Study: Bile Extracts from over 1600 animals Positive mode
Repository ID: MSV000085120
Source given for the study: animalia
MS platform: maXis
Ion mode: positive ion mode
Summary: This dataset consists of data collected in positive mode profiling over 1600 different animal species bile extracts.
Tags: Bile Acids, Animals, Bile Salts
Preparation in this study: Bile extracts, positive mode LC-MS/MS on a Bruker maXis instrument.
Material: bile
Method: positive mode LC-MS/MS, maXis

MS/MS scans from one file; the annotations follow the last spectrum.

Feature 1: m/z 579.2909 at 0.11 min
301.138 (100, C16H22NaO4+), 302.140 (24), 303.146 (11), 297.026 (5)
Feature 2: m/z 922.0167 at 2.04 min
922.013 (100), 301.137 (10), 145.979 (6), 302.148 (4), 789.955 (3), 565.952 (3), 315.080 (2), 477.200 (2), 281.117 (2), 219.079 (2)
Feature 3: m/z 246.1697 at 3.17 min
154.124 (100, C9H16NO+ loss of C3H8O3), 200.165 (40, C11H22NO2+ loss of CH2O2), 109.102 (24, C8H13+), 154.072 (22), 137.098 (18), 129.054 (15, C6H9O3+), 120.085 (15), 190.077 (15), 201.168 (13), 114.031 (10), 112.075 (9, C6H10NO+), 136.113 (9, C9H14N+), 128.047 (8), 114.063 (8), 148.112 (8, C10H14N+ loss of C2H10O4), 126.132 (7), 158.095 (7), 184.080 (7), 146.094 (7), 155.123 (6), 188.088 (6), 115.055 (6, C9H7+)
Feature 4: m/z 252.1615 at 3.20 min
206.155 (100, C13H20NO+ loss of CH2O2), 234.150 (24, C14H20NO2+ loss of H2O), 149.085 (19), 207.158 (19), 252.159 (18, C14H22NO3+ (precursor)), 148.078 (10), 220.143 (10), 182.127 (6), 178.128 (5), 122.061 (5, C7H8NO+), 250.182 (5), 235.152 (5), 196.144 (4), 235.183 (4), 177.092 (4), 205.138 (3), 179.129 (3), 192.137 (3), 123.070 (3), 153.090 (3), 136.080 (3), 150.090 (3)
Feature 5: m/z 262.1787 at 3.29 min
262.179 (100, C16H24NO2+ (precursor)), 234.150 (78, C14H20NO2+ loss of C2H4), 133.090 (11), 235.154 (10), 224.145 (6), 137.052 (6), 132.083 (5), 109.103 (5), 155.125 (5), 154.124 (4), 247.179 (3), 244.167 (3, C16H22NO+ loss of H2O), 146.098 (3), 216.134 (3), 223.145 (3), 246.148 (3), 184.077 (2), 134.097 (2), 180.138 (2), 191.121 (2), 147.107 (2), 181.141 (2)
Feature 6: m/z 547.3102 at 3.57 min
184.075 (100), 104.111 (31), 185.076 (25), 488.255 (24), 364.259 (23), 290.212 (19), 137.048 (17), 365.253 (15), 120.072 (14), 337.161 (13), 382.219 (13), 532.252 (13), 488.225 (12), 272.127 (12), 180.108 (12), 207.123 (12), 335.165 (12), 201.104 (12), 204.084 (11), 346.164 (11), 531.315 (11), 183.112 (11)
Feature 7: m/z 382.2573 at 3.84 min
382.256 (100, C21H36NO5+ (precursor)), 290.211 (72, C18H28NO2+ loss of C3H8O3), 308.220 (12, C18H30NO3+ loss of C3H6O2), 291.217 (10), 262.219 (5, C17H28NO+), 364.248 (4, C21H34NO4+ loss of H2O), 309.223 (3), 220.169 (2), 179.131 (2), 184.074 (2), 380.240 (2), 292.214 (2), 136.078 (2)
Feature 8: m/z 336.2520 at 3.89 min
336.252 (100, C20H34NO3+ (precursor)), 292.225 (33, C18H30NO2+ loss of C2H4O), 274.216 (23, C18H28NO+ loss of C2H6O2), 334.238 (19), 293.234 (6), 275.220 (6), 316.234 (5), 306.208 (5, C18H28NO3+ loss of C2H6), 184.075 (5), 318.239 (4, C20H32NO2+ loss of H2O), 304.195 (4), 288.196 (3, C18H26NO2+ loss of C2H8O), 318.199 (3), 288.172 (3), 292.162 (3), 306.172 (3), 317.215 (3), 246.223 (3, C17H28N+ loss of C3H6O3), 260.177 (3), 320.224 (3, C19H30NO3+ loss of CH4), 307.205 (3), 176.145 (2)

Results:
1 (579.2909): The ion is C32H44NaO8+.
2 (922.0167): No confident match or formula.
3 (246.1697): The ion is C12H24NO4+.
4 (252.1615): Ion C14H22NO3+, likely [M+H]+ of C14H21NO3; structure open.
5 (262.1787): Ion C16H24NO2+, likely [M+H]+ of C16H23NO2; structure open.
Structure candidates for C16H23NO2 [M+H]+, most likely first: Ethoheptazine, CCOC(=O)C1(c2ccccc2)CCCN(C)CC1 0.34; something else 0.66
6 (547.3102): No confident match or formula.
7 (382.2573): Tentative composition C21H36NO5+.
Structure candidates for C21H35NO5 [M+H]+, most likely first: 2,3-dihydroxypropyl 4-(11-hydroxyundecylamino)benzoate, O=C(OCC(O)CO)c1ccc(NCCCCCCCCCCCO)cc1 0.15; something else 0.85
8 (336.2520): Tentative composition C20H34NO3+.
